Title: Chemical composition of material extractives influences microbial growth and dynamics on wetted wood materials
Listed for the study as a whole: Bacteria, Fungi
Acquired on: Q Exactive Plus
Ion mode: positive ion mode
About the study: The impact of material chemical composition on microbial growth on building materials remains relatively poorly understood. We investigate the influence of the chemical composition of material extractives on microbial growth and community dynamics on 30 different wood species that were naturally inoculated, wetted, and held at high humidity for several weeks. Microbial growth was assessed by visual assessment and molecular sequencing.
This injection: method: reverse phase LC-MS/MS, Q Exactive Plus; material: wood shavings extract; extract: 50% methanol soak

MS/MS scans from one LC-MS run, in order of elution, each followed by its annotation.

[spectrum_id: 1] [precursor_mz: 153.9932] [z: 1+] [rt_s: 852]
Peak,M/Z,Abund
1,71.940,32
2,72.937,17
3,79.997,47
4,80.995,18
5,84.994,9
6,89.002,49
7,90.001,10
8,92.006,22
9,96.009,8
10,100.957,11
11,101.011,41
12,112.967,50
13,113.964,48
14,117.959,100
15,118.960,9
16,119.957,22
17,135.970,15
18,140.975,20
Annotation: Unassigned.

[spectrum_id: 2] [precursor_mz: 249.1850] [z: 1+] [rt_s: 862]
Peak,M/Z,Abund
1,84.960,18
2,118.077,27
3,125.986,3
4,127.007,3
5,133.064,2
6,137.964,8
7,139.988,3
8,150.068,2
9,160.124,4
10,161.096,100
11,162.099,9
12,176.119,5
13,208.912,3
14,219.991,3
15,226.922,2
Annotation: The ion is C16H25O2+. May be an in-source fragment.
Peaks:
  161.096 C11H13O+ (loss of C5H12O)

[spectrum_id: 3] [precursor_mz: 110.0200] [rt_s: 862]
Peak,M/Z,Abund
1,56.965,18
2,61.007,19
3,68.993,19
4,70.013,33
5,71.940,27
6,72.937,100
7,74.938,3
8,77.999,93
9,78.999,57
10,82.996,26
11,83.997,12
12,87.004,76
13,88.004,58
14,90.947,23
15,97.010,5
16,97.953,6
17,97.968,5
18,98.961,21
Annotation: Unassigned.

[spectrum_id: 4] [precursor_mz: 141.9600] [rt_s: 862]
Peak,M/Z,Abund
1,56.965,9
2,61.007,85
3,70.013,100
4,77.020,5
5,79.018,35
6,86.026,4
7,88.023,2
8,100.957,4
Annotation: No confident match or formula.

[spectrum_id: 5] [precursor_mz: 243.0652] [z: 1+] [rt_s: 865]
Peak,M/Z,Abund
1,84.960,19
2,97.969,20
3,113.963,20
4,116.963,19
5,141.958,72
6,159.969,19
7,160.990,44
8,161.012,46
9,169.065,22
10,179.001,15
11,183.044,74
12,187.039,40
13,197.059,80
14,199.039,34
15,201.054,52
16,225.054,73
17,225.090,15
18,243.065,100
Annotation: Ion C14H11O4+, likely [M+H]+ of C14H10O4; structure open.
Peaks:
  243.065 C14H11O4+ (precursor)
  225.054 C14H9O3+ (loss of H2O)
  201.054 C12H9O3+ (loss of C2H2O)
  199.039 C12H7O3+ (loss of C2H4O)
  197.059 C13H9O2+ (loss of CH2O2)
  187.039 C11H7O3+ (loss of C3H4O)
  183.044 C12H7O2+ (loss of C2H4O2)
  169.065 C12H9O+ (loss of C2H2O3)
Ranked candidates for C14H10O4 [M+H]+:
  2-acetyl-2H,3H,4H,9H-naphtho[2,3-b]furan-4,9-dione, CC(=O)C1CC2=C(O1)C(=O)c1ccccc1C2=O (0.16)
  something else (0.84)
